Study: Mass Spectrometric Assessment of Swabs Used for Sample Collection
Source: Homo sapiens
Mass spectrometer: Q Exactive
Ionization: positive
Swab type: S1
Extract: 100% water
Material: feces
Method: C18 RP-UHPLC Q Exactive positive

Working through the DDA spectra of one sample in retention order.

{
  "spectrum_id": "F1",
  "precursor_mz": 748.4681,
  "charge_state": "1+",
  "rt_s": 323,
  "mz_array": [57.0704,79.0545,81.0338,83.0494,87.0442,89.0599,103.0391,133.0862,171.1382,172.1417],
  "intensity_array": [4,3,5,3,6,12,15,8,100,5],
  "ann": ["","","C5H5O+","","C4H7O2+","C4H9O2+","C4H7O3+","","C10H19O2+",""]
}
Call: C34H70NO16+; most likely C34H66O16 as [M+NH4]+. No structure assigned. Class: Carboxylic acids and derivatives.
Ranked candidates for C34H66O16 [M+NH4]+: CCCCCCCC(=O)OCCOCCOCCOCCOCCOCCOCCOCCOCCOCCOCCOCCOCC(=O)O 46% | something else 54%

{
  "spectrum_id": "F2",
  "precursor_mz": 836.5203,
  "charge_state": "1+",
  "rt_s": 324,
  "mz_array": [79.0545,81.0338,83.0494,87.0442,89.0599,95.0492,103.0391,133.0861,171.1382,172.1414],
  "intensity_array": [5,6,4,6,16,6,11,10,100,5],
  "ann": ["C6H7+","C5H5O+","","C4H7O2+","C4H9O2+","C6H7O+","C4H7O3+","","C10H19O2+",""]
}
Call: C38H78NO18+; most likely C38H74O18 as [M+NH4]+. No structure assigned.
Ranked candidates for C38H74O18 [M+NH4]+: CCCCCCCC(=O)OCCOCCOCCOCCOCCOCCOCCOCCOCCOCCOCCOCCOCCOCCOCC(=O)O (in silico) 9% | CC(C)(C)OC(=O)COCCOCCOCCOCCOCCOCCOCCOCCOCCOCCOCCOCCOCCOCC(=O)OC(C)(C)C 4% | CCCCC(CC)C(=O)OCCOCCOCCOCCOCCOCCOCCOCCOCCOCCOCCOCCOCCOCCOCC(=O)O (in silico) 3% | something else 84%

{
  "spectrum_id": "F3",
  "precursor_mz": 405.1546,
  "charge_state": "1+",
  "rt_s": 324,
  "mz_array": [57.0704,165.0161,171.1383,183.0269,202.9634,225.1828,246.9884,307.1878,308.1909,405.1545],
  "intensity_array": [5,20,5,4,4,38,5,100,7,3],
  "ann": ["C4H9+","","C10H19O2+","","","C12H26NaO2+ (C4H4O6S lost)","C6H8NaO7S+ (C10H22O lost)","C16H28NaO4+ (H2O4S lost)","","C16H30NaO8S+ (precursor)"]
}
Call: C16H30NaO8S+; most likely C16H30O8S as [M+Na]+. No structure assigned.
Ranked candidates for C16H30O8S [M+Na]+: 4-(2-decoxyethoxy)-4-oxo-3-sulfobutanoic acid, CCCCCCCCCCOCCOC(=O)C(CC(=O)O)S(=O)(=O)O 24% | CCCCCCCCCCOCCOC(=O)CC(C(=O)O)S(=O)(=O)O (in silico) 13% | something else 63%

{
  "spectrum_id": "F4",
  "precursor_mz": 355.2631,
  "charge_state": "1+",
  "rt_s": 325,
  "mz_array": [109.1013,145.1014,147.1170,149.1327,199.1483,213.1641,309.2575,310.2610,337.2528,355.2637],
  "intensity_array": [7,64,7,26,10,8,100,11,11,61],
  "ann": ["C8H13+","C11H13+","C11H15+","C11H17+","C15H19+ (C9H16O2 lost)","C16H21+ (C8H14O2 lost)","C23H33+ (CH2O2 lost)","","C24H33O+ (H2O lost)","C24H35O2+ (precursor)"]
}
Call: Ion formula C24H35O2+; adduct and structure open.

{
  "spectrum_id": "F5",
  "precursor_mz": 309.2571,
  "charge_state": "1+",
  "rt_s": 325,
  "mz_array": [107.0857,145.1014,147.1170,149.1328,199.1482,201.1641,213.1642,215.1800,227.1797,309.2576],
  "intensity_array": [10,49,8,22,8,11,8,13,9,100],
  "ann": ["C8H11+","C11H13+ (C12H20 lost)","C11H15+ (C12H18 lost)","C11H17+ (C12H16 lost)","C15H19+ (C8H14 lost)","C15H21+ (C8H12 lost)","C16H21+ (C7H12 lost)","C16H23+ (C7H10 lost)","C17H23+ (C6H10 lost)","C23H33+ (precursor)"]
}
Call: Ion formula C23H33+; adduct and structure open. May be an in-source fragment.

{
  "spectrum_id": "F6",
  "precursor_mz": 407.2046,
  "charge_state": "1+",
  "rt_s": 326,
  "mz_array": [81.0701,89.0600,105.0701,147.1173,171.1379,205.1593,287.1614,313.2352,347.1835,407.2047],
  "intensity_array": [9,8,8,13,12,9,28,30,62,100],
  "ann": ["C6H9+","C4H9O2+","C8H9+","C11H15+","C10H19O2+","C14H21O+","C16H24NaO3+ (C4H8O4 lost)","","C18H28NaO5+ (C2H4O2 lost)","C20H32NaO7+ (precursor)"]
}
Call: C20H32NaO7+; most likely C20H32O7 as [M+Na]+. No structure assigned.

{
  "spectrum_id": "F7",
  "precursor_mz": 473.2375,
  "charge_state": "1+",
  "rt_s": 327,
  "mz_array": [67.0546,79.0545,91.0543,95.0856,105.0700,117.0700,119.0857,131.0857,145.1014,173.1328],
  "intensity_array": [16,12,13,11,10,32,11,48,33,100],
  "ann": ["C5H7+","C6H7+","C7H7+","C7H11+","C8H9+","C9H9+","C9H11+","C10H11+","C11H13+","C13H17+"]
}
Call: Ion formula C23H37O10+; adduct and structure open.

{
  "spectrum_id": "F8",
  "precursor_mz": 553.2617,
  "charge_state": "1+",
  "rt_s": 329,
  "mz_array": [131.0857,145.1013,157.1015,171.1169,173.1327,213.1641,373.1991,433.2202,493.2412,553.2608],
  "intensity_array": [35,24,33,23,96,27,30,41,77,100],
  "ann": ["C10H11+","C11H13+","C12H13+","C13H15+","C13H17+","C16H21+","C20H30NaO5+ (C6H12O6 lost)","C22H34NaO7+ (C4H8O4 lost)","C24H38NaO9+ (C2H4O2 lost)","C26H42NaO11+ (precursor)"]
}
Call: C26H42NaO11+; most likely C26H42O11 as [M+Na]+. No structure assigned.

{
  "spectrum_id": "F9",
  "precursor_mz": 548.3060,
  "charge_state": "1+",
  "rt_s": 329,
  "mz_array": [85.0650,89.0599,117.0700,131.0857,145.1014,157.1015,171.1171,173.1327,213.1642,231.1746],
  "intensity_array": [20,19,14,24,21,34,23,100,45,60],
  "ann": ["C5H9O+","C4H9O2+","C9H9+","C10H11+","C11H13+","C12H13+","C13H15+","C13H17+","C16H21+","C16H23O+"]
}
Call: C26H46NO11+; most likely C26H42O11 as [M+NH4]+. No structure assigned.

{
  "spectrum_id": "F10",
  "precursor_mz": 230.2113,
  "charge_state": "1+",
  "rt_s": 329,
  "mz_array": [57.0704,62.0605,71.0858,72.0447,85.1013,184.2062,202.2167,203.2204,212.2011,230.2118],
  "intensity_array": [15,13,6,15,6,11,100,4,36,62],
  "ann": ["C4H9+ (C9H19NO2 lost)","C2H8NO+ (C11H20O lost)","C5H11+ (C8H17NO2 lost)","C3H6NO+ (C10H22O lost)","C6H13+ (C7H15NO2 lost)","C12H26N+ (CH2O2 lost)","C12H28NO+ (CO lost)","","C13H26NO+ (H2O lost)","C13H28NO2+ (precursor)"]
}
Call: C13H28NO2+; most likely C13H27NO2 as [M+H]+. No structure assigned.

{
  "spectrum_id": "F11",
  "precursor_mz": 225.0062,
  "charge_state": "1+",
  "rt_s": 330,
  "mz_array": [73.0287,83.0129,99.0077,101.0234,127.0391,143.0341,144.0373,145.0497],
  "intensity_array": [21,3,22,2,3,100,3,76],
  "ann": ["C3H5O2+ (C3H4O5S lost)","","C4H3O3+ (C2H6O4S lost)","","","C6H7O4+ (H2O3S lost)","","C6H9O4+ (SO3 lost)"]
}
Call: Ion formula probably C6H9O7S+.

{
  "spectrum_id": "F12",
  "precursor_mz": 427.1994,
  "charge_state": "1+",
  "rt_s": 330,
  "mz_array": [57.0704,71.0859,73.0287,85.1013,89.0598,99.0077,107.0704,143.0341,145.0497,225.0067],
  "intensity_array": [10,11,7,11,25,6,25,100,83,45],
  "ann": ["C4H9+","C5H11+","C3H5O2+","C6H13+","C4H9O2+","C4H3O3+","C4H11O3+","C6H7O4+","C6H9O4+","C6H9O7S+"]
}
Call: C18H35O9S+; most likely C18H34O9S as [M+H]+. No structure assigned.
Ranked candidates for C18H34O9S [M+H]+: CCCCCCCCCCOCCOCCOC(=O)CC(C(=O)O)S(=O)(=O)O (in silico) 9% | CCCCCCCCCCOCCOCCOC(=O)C(CC(=O)O)S(=O)(=O)O (in silico) 7% | something else 84%

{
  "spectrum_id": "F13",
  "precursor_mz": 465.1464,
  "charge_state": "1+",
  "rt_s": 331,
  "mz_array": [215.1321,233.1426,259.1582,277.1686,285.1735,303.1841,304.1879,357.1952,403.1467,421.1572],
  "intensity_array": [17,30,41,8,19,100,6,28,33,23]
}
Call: Not annotated.

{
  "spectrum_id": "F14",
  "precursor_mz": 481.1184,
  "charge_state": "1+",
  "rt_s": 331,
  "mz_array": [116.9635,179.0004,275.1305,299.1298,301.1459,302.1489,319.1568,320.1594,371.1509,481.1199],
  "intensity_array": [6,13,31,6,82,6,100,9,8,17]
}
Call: No annotation.

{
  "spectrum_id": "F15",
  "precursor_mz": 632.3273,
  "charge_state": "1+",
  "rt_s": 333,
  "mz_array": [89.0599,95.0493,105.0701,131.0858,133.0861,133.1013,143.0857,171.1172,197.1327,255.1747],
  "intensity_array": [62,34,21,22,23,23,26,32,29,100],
  "ann": ["C4H9O2+","C6H7O+","C8H9+","C10H11+","","","C11H11+","C13H15+","C15H17+","C18H23O+"]
}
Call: C30H50NO13+; most likely C30H46O13 as [M+NH4]+. No structure assigned.

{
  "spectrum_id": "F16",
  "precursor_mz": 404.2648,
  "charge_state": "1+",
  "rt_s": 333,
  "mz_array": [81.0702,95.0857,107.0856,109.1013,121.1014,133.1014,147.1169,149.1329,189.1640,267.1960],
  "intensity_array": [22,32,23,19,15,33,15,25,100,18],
  "ann": ["C6H9+","C7H11+","C8H11+","C8H13+","C9H13+","","C11H15+","C11H17+","C14H21+","C16H27O3+ (C4H11NO4 lost)"]
}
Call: C20H38NO7+; most likely C20H34O7 as [M+NH4]+. No structure assigned.

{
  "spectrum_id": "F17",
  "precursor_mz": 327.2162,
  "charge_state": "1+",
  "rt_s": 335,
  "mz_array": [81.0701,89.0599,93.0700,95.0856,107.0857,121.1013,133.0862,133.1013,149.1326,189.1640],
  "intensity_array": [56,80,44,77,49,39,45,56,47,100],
  "ann": ["C6H9+","","C7H9+","C7H11+","C8H11+","C9H13+","","","C11H17+ (C7H14O5 lost)","C14H21+ (C4H10O5 lost)"]
}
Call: C18H31O5+; most likely C18H30O5 as [M+H]+. No structure assigned.

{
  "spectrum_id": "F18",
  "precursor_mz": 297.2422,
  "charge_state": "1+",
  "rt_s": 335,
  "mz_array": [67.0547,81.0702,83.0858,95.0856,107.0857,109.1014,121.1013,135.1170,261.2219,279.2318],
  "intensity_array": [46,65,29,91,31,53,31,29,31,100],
  "ann": ["C5H7+","C6H9+","C6H11+","C7H11+","C8H11+ (C10H22O3 lost)","C8H13+ (C10H20O3 lost)","C9H13+ (C9H20O3 lost)","C10H15+ (C8H18O3 lost)","C18H29O+ (2 H2O lost)","C18H31O2+ (H2O lost)"]
}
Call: Ion formula C18H33O3+; adduct and structure open.

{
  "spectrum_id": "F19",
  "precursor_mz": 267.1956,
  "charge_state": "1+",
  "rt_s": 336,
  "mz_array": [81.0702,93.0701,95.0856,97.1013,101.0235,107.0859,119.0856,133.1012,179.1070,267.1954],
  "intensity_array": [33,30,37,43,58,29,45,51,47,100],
  "ann": ["C6H9+ (C10H18O3 lost)","C7H9+ (C9H18O3 lost)","C7H11+ (C9H16O3 lost)","C7H13+ (C9H14O3 lost)","C4H5O3+ (C12H22 lost)","C8H11+ (C8H16O3 lost)","C9H11+ (C7H16O3 lost)","","C11H15O2+ (C5H12O lost)","C16H27O3+ (precursor)"]
}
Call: Ion formula C16H27O3+; adduct and structure open. Possibly an in-source product of F16.

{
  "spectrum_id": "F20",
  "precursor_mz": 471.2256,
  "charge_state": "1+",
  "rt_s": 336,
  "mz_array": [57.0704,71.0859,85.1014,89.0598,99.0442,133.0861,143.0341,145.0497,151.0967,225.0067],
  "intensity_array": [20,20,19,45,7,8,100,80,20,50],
  "ann": ["C4H9+","C5H11+","C6H13+","C4H9O2+","C5H7O2+","","C6H7O4+","C6H9O4+","C6H15O4+","C6H9O7S+"]
}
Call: Ion formula C20H39O10S+; adduct and structure open.

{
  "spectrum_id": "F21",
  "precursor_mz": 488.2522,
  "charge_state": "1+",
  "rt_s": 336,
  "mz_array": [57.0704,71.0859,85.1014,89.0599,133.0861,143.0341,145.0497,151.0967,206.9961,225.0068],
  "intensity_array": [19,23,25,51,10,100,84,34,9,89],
  "ann": ["C4H9+","C5H11+","C6H13+","C4H9O2+","","C6H7O4+","C6H9O4+","C6H15O4+","C6H7O6S+","C6H9O7S+"]
}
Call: C20H42NO10S+; most likely C20H38O10S as [M+NH4]+. No structure assigned.
Ranked candidates for C20H38O10S [M+NH4]+: CCCCCCCCCCOCCOCCOCCOC(=O)CC(C(=O)O)S(=O)(=O)O (in silico) 8% | CCCCCCCCCCOCCOCCOCCOC(=O)C(CC(=O)O)S(=O)(=O)O (in silico) 6% | something else 86%

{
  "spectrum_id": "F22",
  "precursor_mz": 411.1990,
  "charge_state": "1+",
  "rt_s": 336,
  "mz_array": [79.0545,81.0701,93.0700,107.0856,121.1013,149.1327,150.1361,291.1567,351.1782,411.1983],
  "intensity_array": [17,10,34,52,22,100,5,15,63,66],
  "ann": ["C6H7+","C6H9+","C7H9+","C8H11+","C9H13+","C11H17+","","C15H24NaO4+ (C4H8O4 lost)","C17H28NaO6+ (C2H4O2 lost)","C19H32NaO8+ (precursor)"]
}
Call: C19H32NaO8+; most likely C19H32O8 as [M+Na]+. No structure assigned.

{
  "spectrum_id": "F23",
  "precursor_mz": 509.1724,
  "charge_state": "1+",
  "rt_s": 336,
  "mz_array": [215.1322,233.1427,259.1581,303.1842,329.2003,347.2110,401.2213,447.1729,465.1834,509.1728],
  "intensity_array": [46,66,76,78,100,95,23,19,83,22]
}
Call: Unknown.

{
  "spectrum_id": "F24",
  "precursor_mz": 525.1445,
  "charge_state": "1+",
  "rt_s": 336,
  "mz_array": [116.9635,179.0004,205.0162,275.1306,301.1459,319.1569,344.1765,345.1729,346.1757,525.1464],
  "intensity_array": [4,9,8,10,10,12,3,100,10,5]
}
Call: Not annotated.

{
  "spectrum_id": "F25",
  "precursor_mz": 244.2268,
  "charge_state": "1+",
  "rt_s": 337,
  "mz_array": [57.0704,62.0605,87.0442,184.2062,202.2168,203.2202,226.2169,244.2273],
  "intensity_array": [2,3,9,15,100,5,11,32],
  "ann": ["","","C4H7O2+ (C10H23N lost)","C12H26N+ (C2H4O2 lost)","C12H28NO+ (C2H2O lost)","","C14H28NO+ (H2O lost)","C14H30NO2+ (precursor)"]
}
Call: C14H30NO2+; most likely C14H29NO2 as [M+H]+. No structure assigned.
Ranked candidates for C14H29NO2 [M+H]+: CCCCCCCCCCN(CCO)C(C)=O (in silico) 21% | something else 79%

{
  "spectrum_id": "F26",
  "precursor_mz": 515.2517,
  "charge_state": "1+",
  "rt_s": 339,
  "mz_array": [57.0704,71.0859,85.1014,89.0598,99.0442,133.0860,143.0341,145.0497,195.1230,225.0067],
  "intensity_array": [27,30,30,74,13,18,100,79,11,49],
  "ann": ["C4H9+","C5H11+","C6H13+","C4H9O2+","C5H7O2+","","C6H7O4+","C6H9O4+","C8H19O5+","C6H9O7S+"]
}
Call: Ion formula C22H43O11S+; adduct and structure open.

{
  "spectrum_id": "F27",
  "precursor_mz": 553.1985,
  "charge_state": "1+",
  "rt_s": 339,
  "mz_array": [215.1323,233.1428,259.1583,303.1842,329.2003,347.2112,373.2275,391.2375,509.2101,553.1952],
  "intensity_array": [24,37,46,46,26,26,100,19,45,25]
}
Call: Unassigned.

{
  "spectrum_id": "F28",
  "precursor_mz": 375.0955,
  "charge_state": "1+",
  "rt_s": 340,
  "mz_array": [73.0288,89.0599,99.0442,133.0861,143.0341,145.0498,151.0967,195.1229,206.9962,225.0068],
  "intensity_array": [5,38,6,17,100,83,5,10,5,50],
  "ann": ["C3H5O2+","C4H9O2+","C5H7O2+","","C6H7O4+","C6H9O4+","C6H15O4+","C8H19O5+ (C4H4O6S lost)","","C6H9O7S+ (C6H14O4 lost)"]
}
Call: C12H23O11S+; most likely C12H22O11S as [M+H]+. No structure assigned.
Ranked candidates for C12H22O11S [M+H]+: O=C(O)CC(C(=O)OCCOCCOCCOCCO)S(=O)(=O)O (in silico) 12% | O=C(CC(C(=O)O)S(=O)(=O)O)OCCOCCOCCOCCO (in silico) 3% | something else 85%

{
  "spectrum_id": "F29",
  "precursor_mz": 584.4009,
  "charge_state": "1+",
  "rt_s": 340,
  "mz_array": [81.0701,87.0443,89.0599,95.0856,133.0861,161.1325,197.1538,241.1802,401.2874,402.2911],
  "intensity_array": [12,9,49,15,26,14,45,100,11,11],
  "ann": ["C6H9+","C4H7O2+","C4H9O2+","C7H11+","","C12H17+","C12H21O2+","C14H25O3+","",""]
}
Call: C28H58NO11+; most likely C28H54O11 as [M+NH4]+. No structure assigned.

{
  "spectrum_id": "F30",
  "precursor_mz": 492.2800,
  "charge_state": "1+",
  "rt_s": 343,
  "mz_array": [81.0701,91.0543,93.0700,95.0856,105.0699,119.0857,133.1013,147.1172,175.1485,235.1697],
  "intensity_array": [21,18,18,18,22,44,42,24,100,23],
  "ann": ["C6H9+","C7H7+","C7H9+","C7H11+","C8H9+","C9H11+","","C11H15+","C13H19+","C15H23O2+"]
}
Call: C23H42NO10+; most likely C23H38O10 as [M+NH4]+. No structure assigned.

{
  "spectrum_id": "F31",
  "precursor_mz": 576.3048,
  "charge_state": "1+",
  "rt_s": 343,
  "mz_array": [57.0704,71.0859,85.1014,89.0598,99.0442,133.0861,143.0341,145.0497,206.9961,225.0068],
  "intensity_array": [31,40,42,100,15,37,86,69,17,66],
  "ann": ["C4H9+","C5H11+","C6H13+","C4H9O2+","C5H7O2+","","C6H7O4+","C6H9O4+","C6H7O6S+","C6H9O7S+"]
}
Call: C24H50NO12S+; most likely C24H46O12S as [M+NH4]+. No structure assigned.

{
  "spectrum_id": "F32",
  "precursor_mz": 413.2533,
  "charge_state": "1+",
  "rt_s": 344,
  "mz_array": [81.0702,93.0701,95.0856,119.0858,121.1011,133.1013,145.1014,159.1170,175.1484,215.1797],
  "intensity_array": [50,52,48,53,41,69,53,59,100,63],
  "ann": ["C6H9+","C7H9+","C7H11+","C9H11+","C9H13+","","C11H13+","C12H15+","C13H19+","C16H23+ (C6H14O7 lost)"]
}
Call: C22H37O7+; most likely C22H36O7 as [M+H]+. No structure assigned.

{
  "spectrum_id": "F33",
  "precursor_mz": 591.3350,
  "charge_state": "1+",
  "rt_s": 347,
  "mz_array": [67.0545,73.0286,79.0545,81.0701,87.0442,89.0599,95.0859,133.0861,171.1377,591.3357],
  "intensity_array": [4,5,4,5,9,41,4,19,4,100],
  "ann": ["C5H7+","C3H5O2+","C6H7+","C6H9+","C4H7O2+","C4H9O2+","C7H11+","","C10H19O2+","C27H52NaO12+ (precursor)"]
}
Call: C27H52NaO12+; most likely C27H52O12 as [M+Na]+. No structure assigned. Another ion of the same compound would help confirm this.

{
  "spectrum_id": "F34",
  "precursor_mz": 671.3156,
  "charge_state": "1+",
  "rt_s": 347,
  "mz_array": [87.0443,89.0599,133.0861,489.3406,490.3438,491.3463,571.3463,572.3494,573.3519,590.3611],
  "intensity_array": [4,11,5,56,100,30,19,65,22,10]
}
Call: No annotation.

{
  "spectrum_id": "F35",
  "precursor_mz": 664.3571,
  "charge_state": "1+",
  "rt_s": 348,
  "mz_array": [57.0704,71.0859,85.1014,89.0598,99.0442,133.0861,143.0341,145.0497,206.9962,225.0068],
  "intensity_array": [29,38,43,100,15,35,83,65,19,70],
  "ann": ["C4H9+","C5H11+","C6H13+","C4H9O2+","C5H7O2+","","C6H7O4+","C6H9O4+","C6H7O6S+","C6H9O7S+"]
}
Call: C28H58NO14S+; most likely C28H54O14S as [M+NH4]+. No structure assigned. Class: Fatty Acyls.
Ranked candidates for C28H54O14S [M+NH4]+: CCCCCCCCCCOCCOCCOCCOCCOCCOCCOCCOC(=O)CC(C(=O)O)S(=O)(=O)O (in silico) 5% | CCCCCCCCCCOCCOCCOCCOCCOCCOCCOCCOC(=O)C(CC(=O)O)S(=O)(=O)O (in silico) 5% | something else 90%

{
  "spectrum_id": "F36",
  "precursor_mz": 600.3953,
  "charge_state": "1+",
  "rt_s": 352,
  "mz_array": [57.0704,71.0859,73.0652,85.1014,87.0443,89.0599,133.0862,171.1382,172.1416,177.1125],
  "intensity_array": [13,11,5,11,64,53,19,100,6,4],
  "ann": ["C4H9+","C5H11+","C4H9O+","C6H13+","C4H7O2+","C4H9O2+","","C10H19O2+","",""]
}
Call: C28H58NO12+; most likely C28H54O12 as [M+NH4]+. No structure assigned.
Ranked candidates for C28H54O12 [M+NH4]+: CCCCCCCC(=O)OCCOCCOCCOCCOCCOCCOCCOCCOCCOC(C)=O 10% | CCCCCCCC(=O)OCCOCCOCCOCCOCCOCCOCCOCCOCCC(=O)OC 9% | CCCCC(CC)C(=O)OCCOCCOCCOCCOCCOCCOCCOCCOCCOC(C)=O 5% | something else 76%

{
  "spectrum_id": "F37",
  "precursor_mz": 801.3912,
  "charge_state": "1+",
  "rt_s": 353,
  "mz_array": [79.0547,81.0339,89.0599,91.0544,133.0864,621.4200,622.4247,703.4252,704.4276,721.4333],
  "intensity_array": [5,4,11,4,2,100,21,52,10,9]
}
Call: Unassigned.

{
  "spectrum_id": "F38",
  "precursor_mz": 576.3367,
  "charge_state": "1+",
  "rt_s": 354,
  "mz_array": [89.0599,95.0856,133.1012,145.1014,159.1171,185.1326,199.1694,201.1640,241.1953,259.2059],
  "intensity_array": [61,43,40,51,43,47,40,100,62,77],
  "ann": ["C4H9O2+","C7H11+","","C11H13+","C12H15+","C14H17+","C12H23O2+","C15H21+","C18H25+","C18H27O+"]
}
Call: C28H50NO11+; most likely C28H46O11 as [M+NH4]+. No structure assigned.
